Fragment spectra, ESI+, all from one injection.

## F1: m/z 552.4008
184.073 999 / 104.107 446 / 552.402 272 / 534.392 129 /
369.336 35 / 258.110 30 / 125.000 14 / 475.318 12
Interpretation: [M+H]+ of LPC 20:0, C28H58NO7P (rule-based lipid annotation). Retention 668 s.
Peaks: 552.402 C28H59NO7P+ precursor | 534.392 C28H57NO6P+ (loss of H2O) | 184.073 C5H15NO4P+ | 104.107 C5H14NO+

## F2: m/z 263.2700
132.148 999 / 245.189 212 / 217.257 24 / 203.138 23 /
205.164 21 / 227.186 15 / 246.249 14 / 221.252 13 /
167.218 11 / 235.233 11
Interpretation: Not annotated. Retention 711 s.

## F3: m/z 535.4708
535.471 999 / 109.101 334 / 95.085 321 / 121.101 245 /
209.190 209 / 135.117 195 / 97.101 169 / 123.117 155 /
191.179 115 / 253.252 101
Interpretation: Composition C34H63O4+; not identified further. Likely class: Glycerolipids. Estimated probability 0.95. Retention 823 s.
Peaks: 535.471 C34H63O4+ precursor | 253.252 C17H33O+ | 209.190 C14H25O+ | 191.179 C14H23+ | 135.117 C10H15+ | 123.117 C9H15+ | 121.101 C9H13+ | 109.101 C8H13+ | 97.101 C7H13+ | 95.085 C7H11+

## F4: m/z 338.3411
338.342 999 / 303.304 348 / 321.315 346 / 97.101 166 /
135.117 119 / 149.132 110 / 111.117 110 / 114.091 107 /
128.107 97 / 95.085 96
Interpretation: Lipid FA 22:1 amide (C22H43NO, [M+H]+), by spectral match. The chain is known only by its carbons and double bonds. Retention 844 s.
Peaks: 338.342 C22H44NO+ precursor | 321.315 C22H41O+ (loss of NH3) | 303.304 C22H39+ (loss of H2O + NH3) | 149.132 C11H17+ | 135.117 C10H15+ | 128.107 C7H14NO+ | 114.091 C6H12NO+ | 111.117 C8H15+ | 97.101 C7H13+

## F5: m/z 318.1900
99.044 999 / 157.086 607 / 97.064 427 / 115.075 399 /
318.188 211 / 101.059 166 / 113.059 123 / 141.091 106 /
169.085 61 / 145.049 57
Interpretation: Composition C15H28NO6+; not identified further. Estimated probability 0.99. Retention 864 s.
Peaks: 318.188 C15H28NO6+ precursor | 169.085 C9H13O3+ | 157.086 C8H13O3+ | 145.049 C6H9O4+ | 141.091 C8H13O2+ | 115.075 C6H11O2+ | 113.059 C6H9O2+ | 101.059 C5H9O2+ | 99.044 C5H7O2+ | 97.064 C6H9O+

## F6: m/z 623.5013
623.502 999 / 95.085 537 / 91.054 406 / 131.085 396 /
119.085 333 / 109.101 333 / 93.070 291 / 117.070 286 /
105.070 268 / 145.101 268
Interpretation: Likely formula C41H68O5 ([M+H-H2O]+, ion C41H67O4+). Likely class: Glycerolipids. Estimated probability 0.96. Retention 867 s.
Peaks: 623.502 C41H67O4+ precursor | 145.101 C11H13+ | 131.085 C10H11+ | 119.085 C9H11+ | 117.070 C9H9+ | 109.101 C8H13+ | 105.070 C8H9+ | 95.085 C7H11+ | 93.070 C7H9+ | 91.054 C7H7+

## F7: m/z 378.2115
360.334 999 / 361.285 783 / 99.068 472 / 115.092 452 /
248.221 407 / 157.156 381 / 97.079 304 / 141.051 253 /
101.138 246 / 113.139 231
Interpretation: No annotation. Retention 876 s.

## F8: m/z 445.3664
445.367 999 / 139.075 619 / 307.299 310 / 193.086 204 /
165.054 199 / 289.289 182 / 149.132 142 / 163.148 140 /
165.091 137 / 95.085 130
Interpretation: Composition C29H49O3+; not identified further. Estimated probability 0.91. Retention 877 s.
Peaks: 445.367 C29H49O3+ precursor | 307.299 C21H39O+ | 289.289 C21H37+ | 193.086 C11H13O3+ | 165.091 C10H13O2+ | 165.054 C9H9O3+ | 163.148 C12H19+ | 149.132 C11H17+ | 139.075 C8H11O2+ | 95.085 C7H11+

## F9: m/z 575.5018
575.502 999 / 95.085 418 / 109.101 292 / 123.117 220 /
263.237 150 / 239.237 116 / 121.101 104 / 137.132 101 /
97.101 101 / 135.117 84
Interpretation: Composition C37H67O4+; not identified further. Likely class: Glycerolipids. Estimated probability 0.99. Retention 898 s.
Peaks: 575.502 C37H67O4+ precursor | 263.237 C18H31O+ | 239.237 C16H31O+ | 137.132 C10H17+ | 135.117 C10H15+ | 123.117 C9H15+ | 121.101 C9H13+ | 109.101 C8H13+ | 97.101 C7H13+ | 95.085 C7H11+

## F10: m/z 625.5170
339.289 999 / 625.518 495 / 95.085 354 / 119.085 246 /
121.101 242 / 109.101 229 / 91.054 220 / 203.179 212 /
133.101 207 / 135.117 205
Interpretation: Likely formula C41H70O5 ([M+H-H2O]+, ion C41H69O4+). Likely class: Glycerolipids. Estimated probability 0.98. Retention 901 s.
Peaks: 625.518 C41H69O4+ precursor | 339.289 C21H39O3+ | 203.179 C15H23+ | 135.117 C10H15+ | 133.101 C10H13+ | 121.101 C9H13+ | 119.085 C9H11+ | 109.101 C8H13+ | 95.085 C7H11+ | 91.054 C7H7+

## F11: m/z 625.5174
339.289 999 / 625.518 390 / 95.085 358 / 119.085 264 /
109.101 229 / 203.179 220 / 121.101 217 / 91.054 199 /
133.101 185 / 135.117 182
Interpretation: Likely formula C41H70O5 ([M+H-H2O]+, ion C41H69O4+). Likely class: Glycerolipids. Estimated probability 0.98. Retention 928 s.
Peaks: 625.518 C41H69O4+ precursor | 339.289 C21H39O3+ | 203.179 C15H23+ | 135.117 C10H15+ | 133.101 C10H13+ | 121.101 C9H13+ | 119.085 C9H11+ | 109.101 C8H13+ | 95.085 C7H11+ | 91.054 C7H7+

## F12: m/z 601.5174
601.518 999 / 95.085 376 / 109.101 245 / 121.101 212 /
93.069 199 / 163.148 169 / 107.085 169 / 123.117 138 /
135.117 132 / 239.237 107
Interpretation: Likely formula C39H70O5 ([M+H-H2O]+, ion C39H69O4+). Estimated probability 0.96. Retention 951 s.
Peaks: 601.518 C39H69O4+ precursor | 239.237 C16H31O+ | 163.148 C12H19+ | 135.117 C10H15+ | 123.117 C9H15+ | 121.101 C9H13+ | 109.101 C8H13+ | 107.085 C8H11+ | 95.085 C7H11+ | 93.069 C7H9+

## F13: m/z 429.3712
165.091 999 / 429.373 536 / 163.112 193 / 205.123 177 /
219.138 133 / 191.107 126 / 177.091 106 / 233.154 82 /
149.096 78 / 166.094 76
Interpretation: Composition C29H49O2+; not identified further. Likely class: Prenol lipids. Estimated probability 0.98. Retention 954 s.
Peaks: 429.373 C29H49O2+ precursor | 233.154 C15H21O2+ | 219.138 C14H19O2+ | 205.123 C13H17O2+ | 191.107 C12H15O2+ | 177.091 C11H13O2+ | 165.091 C10H13O2+ | 163.112 C11H15O+ | 149.096 C10H13O+

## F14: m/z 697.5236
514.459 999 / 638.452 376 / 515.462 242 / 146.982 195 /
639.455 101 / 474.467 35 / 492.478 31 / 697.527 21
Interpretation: [M+Na]+ of SM 32:1;O2, C37H75N2O6P. Estimated probability 0.96. Retention 957 s.
Peaks: 697.527 C37H75N2NaO6P+ precursor | 638.452 C34H66NNaO6P+ (loss of C3H9N) | 146.982 C2H5NaO4P+

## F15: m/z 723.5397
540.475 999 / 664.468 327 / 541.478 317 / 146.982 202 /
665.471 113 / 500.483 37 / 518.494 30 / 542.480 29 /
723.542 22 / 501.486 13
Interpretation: Likely formula C39H77N2O6P ([M+Na]+, ion C39H77N2NaO6P+). Likely class: Sphingolipids. Estimated probability 0.99. Retention 979 s.
Peaks: 723.542 C39H77N2NaO6P+ precursor | 664.468 C36H68NNaO6P+ (loss of C3H9N) | 146.982 C2H5NaO4P+

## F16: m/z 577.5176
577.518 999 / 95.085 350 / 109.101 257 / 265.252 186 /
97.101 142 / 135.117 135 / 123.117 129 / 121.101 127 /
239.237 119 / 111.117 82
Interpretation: Composition C37H69O4+; not identified further. Likely class: Glycerolipids. Estimated probability 1.00. Retention 996 s.
Peaks: 577.518 C37H69O4+ precursor | 265.252 C18H33O+ | 239.237 C16H31O+ | 135.117 C10H15+ | 123.117 C9H15+ | 121.101 C9H13+ | 111.117 C8H15+ | 109.101 C8H13+ | 97.101 C7H13+ | 95.085 C7H11+

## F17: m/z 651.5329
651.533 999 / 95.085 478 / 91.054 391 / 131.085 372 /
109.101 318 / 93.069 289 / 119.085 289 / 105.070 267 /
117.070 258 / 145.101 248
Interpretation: Likely formula C43H72O5 ([M+H-H2O]+, ion C43H71O4+). Likely class: Glycerolipids. Estimated probability 0.95. Retention 996 s.
Peaks: 651.533 C43H71O4+ precursor | 145.101 C11H13+ | 131.085 C10H11+ | 119.085 C9H11+ | 117.070 C9H9+ | 109.101 C8H13+ | 105.070 C8H9+ | 95.085 C7H11+ | 93.069 C7H9+ | 91.054 C7H7+

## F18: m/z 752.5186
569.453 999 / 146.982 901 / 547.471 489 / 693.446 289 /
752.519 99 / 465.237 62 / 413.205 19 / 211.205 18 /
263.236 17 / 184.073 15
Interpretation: Likely formula C40H76NO8P ([M+Na]+, ion C40H76NNaO8P+). Estimated probability 0.99. Retention 1012 s.
Peaks: 752.519 C40H76NNaO8P+ precursor | 693.446 C37H67NaO8P+ (loss of C3H9N) | 547.471 C35H63O4+ | 465.237 C23H39NaO6P+ | 146.982 C2H5NaO4P+

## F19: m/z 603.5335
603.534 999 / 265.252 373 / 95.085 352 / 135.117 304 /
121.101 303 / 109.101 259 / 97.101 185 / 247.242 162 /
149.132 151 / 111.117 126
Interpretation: Likely formula C39H72O5 ([M+H-H2O]+, ion C39H71O4+). Likely class: Glycerolipids. Estimated probability 0.96. Retention 1014 s.
Peaks: 603.534 C39H71O4+ precursor | 265.252 C18H33O+ | 247.242 C18H31+ | 149.132 C11H17+ | 135.117 C10H15+ | 121.101 C9H13+ | 111.117 C8H15+ | 109.101 C8H13+ | 97.101 C7H13+ | 95.085 C7H11+

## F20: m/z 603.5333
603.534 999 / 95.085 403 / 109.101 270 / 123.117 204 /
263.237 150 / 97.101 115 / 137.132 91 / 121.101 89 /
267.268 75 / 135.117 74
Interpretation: Likely formula C39H72O5 ([M+H-H2O]+, ion C39H71O4+). Estimated probability 0.92. Retention 1038 s.
Peaks: 603.534 C39H71O4+ precursor | 267.268 C18H35O+ | 263.237 C18H31O+ | 137.132 C10H17+ | 135.117 C10H15+ | 123.117 C9H15+ | 121.101 C9H13+ | 109.101 C8H13+ | 97.101 C7H13+ | 95.085 C7H11+

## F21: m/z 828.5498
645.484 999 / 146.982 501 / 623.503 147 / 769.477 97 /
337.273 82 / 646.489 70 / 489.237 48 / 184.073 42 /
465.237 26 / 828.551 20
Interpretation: Likely formula C46H80NO8P ([M+Na]+, ion C46H80NNaO8P+). Estimated probability 0.99. Retention 1042 s.
Peaks: 828.551 C46H80NNaO8P+ precursor | 769.477 C43H71NaO8P+ (loss of C3H9N) | 623.503 C41H67O4+ | 489.237 C25H39NaO6P+ | 337.273 C21H37O3+ | 146.982 C2H5NaO4P+

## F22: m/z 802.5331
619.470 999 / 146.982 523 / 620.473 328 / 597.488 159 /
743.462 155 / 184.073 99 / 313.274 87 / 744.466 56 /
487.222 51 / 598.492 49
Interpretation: Likely formula C44H78NO8P ([M+Na]+, ion C44H78NNaO8P+). Estimated probability 0.97. Retention 1043 s.
Peaks: 743.462 C41H69NaO8P+ (loss of C3H9N) | 597.488 C39H65O4+ | 487.222 C25H37NaO6P+ | 313.274 C19H37O3+ | 146.982 C2H5NaO4P+

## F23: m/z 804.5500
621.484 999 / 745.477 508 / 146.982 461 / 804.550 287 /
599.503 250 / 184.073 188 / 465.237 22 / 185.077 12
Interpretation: Likely formula C44H80NO8P ([M+Na]+, ion C44H80NNaO8P+). Estimated probability 0.94. Retention 1071 s.
Peaks: 804.550 C44H80NNaO8P+ precursor | 745.477 C41H71NaO8P+ (loss of C3H9N) | 599.503 C39H67O4+ | 146.982 C2H5NaO4P+

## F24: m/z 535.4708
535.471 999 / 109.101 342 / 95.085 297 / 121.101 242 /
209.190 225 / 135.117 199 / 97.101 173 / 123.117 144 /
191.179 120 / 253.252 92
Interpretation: Composition C34H63O4+; not identified further. Likely class: Glycerolipids. Estimated probability 0.95. Retention 1083 s.
Peaks: 535.471 C34H63O4+ precursor | 253.252 C17H33O+ | 209.190 C14H25O+ | 191.179 C14H23+ | 135.117 C10H15+ | 123.117 C9H15+ | 121.101 C9H13+ | 109.101 C8H13+ | 97.101 C7H13+ | 95.085 C7H11+

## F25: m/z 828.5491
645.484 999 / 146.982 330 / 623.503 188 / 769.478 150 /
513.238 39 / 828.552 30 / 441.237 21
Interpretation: Likely formula C46H80NO8P ([M+Na]+, ion C46H80NNaO8P+). Likely class: Glycerophospholipids. Estimated probability 0.98. Retention 1094 s.
Peaks: 828.552 C46H80NNaO8P+ precursor | 769.478 C43H71NaO8P+ (loss of C3H9N) | 623.503 C41H67O4+ | 146.982 C2H5NaO4P+

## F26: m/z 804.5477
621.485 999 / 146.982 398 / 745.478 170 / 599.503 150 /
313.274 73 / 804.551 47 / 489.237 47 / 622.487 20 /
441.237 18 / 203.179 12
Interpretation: Likely formula C44H80NO8P ([M+Na]+, ion C44H80NNaO8P+). Likely class: Glycerophospholipids. Estimated probability 0.95. Retention 1122 s.
Peaks: 804.551 C44H80NNaO8P+ precursor | 745.478 C41H71NaO8P+ (loss of C3H9N) | 599.503 C39H67O4+ | 489.237 C25H39NaO6P+ | 313.274 C19H37O3+ | 146.982 C2H5NaO4P+

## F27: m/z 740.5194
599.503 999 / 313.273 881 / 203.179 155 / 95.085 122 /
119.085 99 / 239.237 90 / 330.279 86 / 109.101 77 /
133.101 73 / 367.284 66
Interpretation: Level 3: PE 36:4 | C41H74NO8P | [M+H]+. Sum composition; the individual chains are not resolved. Retention 1158 s.
Peaks: 599.503 C39H67O4+ | 367.284 C22H39O4+ | 330.279 C22H36NO+ | 313.273 C19H37O3+ | 239.237 C16H31O+ | 203.179 C15H23+ | 133.101 C10H13+ | 119.085 C9H11+ | 109.101 C8H13+ | 95.085 C7H11+

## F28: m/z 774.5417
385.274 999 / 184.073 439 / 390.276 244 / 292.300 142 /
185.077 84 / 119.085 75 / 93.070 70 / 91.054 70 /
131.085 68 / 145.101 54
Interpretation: Composition C45H77NO7P+; not identified further. Likely class: Glycerophospholipids. Estimated probability 0.99. Retention 1194 s.
Peaks: 390.276 C20H41NO4P+ | 385.274 C25H37O3+ | 292.300 C20H38N+ | 184.073 C5H15NO4P+ | 145.101 C11H13+ | 131.085 C10H11+ | 119.085 C9H11+ | 93.070 C7H9+ | 91.054 C7H7+

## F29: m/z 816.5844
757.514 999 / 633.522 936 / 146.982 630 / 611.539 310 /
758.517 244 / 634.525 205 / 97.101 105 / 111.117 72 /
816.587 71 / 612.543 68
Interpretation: Likely formula C46H84NO7P ([M+Na]+, ion C46H84NNaO7P+). Likely class: Glycerophospholipids. Estimated probability 0.94. Retention 1207 s.
Peaks: 816.587 C46H84NNaO7P+ precursor | 757.514 C43H75NaO7P+ (loss of C3H9N) | 611.539 C41H71O3+ | 146.982 C2H5NaO4P+ | 111.117 C8H15+ | 97.101 C7H13+

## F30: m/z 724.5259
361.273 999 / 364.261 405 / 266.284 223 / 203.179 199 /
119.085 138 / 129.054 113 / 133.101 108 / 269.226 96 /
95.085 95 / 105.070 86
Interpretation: Composition C41H75NO7P+; not identified further. Likely class: Glycerophospholipids. Estimated probability 1.00. Retention 1213 s.
Peaks: 364.261 C18H39NO4P+ | 361.273 C23H37O3+ | 269.226 C20H29+ | 266.284 C18H36N+ | 203.179 C15H23+ | 133.101 C10H13+ | 129.054 C6H9O3+ | 119.085 C9H11+ | 105.070 C8H9+ | 95.085 C7H11+

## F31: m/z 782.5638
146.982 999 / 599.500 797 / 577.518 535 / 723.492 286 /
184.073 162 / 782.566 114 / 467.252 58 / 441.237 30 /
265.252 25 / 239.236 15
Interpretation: [M+Na]+ of PC 34:1, C42H82NO8P. Estimated probability 0.97. Retention 1223 s.
Peaks: 782.566 C42H82NNaO8P+ precursor | 723.492 C39H73NaO8P+ (loss of C3H9N) | 577.518 C37H69O4+ | 467.252 C23H41NaO6P+ | 146.982 C2H5NaO4P+

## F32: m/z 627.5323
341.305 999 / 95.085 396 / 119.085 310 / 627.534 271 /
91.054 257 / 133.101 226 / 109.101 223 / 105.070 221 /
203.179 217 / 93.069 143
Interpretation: Likely formula C41H72O5 ([M+H-H2O]+, ion C41H71O4+). Likely class: Glycerolipids. Estimated probability 0.95. Retention 1268 s.
Peaks: 627.534 C41H71O4+ precursor | 341.305 C21H41O3+ | 203.179 C15H23+ | 133.101 C10H13+ | 119.085 C9H11+ | 109.101 C8H13+ | 105.070 C8H9+ | 95.085 C7H11+ | 93.069 C7H9+ | 91.054 C7H7+

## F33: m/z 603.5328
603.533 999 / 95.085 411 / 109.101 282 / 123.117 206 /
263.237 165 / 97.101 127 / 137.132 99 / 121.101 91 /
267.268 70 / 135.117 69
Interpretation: Likely formula C39H72O5 ([M+H-H2O]+, ion C39H71O4+). Likely class: Glycerolipids. Estimated probability 0.92. Retention 1279 s.
Peaks: 603.533 C39H71O4+ precursor | 267.268 C18H35O+ | 263.237 C18H31O+ | 137.132 C10H17+ | 135.117 C10H15+ | 123.117 C9H15+ | 121.101 C9H13+ | 109.101 C8H13+ | 97.101 C7H13+ | 95.085 C7H11+

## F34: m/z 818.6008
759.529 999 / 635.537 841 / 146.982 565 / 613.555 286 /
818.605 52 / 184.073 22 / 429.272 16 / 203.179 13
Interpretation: Likely formula C46H86NO7P ([M+Na]+, ion C46H86NNaO7P+). Likely class: Glycerophospholipids. Estimated probability 0.99. Retention 1308 s.
Peaks: 818.605 C46H86NNaO7P+ precursor | 759.529 C43H77NaO7P+ (loss of C3H9N) | 613.555 C41H73O3+ | 146.982 C2H5NaO4P+

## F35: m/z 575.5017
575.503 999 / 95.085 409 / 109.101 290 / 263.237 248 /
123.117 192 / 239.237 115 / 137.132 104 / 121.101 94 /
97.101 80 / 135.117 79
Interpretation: Composition C37H67O4+; not identified further. Likely class: Glycerolipids. Estimated probability 0.99. Retention 1346 s.
Peaks: 575.503 C37H67O4+ precursor | 263.237 C18H31O+ | 239.237 C16H31O+ | 137.132 C10H17+ | 135.117 C10H15+ | 123.117 C9H15+ | 121.101 C9H13+ | 109.101 C8H13+ | 97.101 C7H13+ | 95.085 C7H11+

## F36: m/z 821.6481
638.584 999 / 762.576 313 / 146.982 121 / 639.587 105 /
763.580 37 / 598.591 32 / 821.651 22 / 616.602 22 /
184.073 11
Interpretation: Likely formula C46H91N2O6P ([M+Na]+, ion C46H91N2NaO6P+). Estimated probability 0.99. Retention 1360 s.
Peaks: 821.651 C46H91N2NaO6P+ precursor | 762.576 C43H82NNaO6P+ (loss of C3H9N) | 146.982 C2H5NaO4P+

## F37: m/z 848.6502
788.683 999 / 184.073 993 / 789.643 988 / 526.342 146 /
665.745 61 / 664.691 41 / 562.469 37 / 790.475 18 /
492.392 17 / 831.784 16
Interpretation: Lipid: PC O-42:6 (C50H90NO7P, [M+H]+). Only the total of carbons and double bonds is known. Retention 1367 s.
Peaks: 526.342 C29H51O6P+• | 184.073 C5H15NO4P+

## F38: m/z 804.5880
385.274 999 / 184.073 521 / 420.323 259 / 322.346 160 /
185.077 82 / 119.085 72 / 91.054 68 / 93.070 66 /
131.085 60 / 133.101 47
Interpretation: Composition C47H83NO7P+; not identified further. Likely class: Glycerophospholipids. Estimated probability 1.00. Retention 1369 s.
Peaks: 420.323 C22H47NO4P+ | 385.274 C25H37O3+ | 322.346 C22H44N+ | 184.073 C5H15NO4P+ | 133.101 C10H13+ | 131.085 C10H11+ | 119.085 C9H11+ | 93.070 C7H9+ | 91.054 C7H7+

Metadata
Sample origin: Homo sapiens
Instrument: LTQ Velos ETD
Clinical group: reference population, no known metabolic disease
Method: LC-MS/MS lipidomics positive mode
Material: blood plasma
Title: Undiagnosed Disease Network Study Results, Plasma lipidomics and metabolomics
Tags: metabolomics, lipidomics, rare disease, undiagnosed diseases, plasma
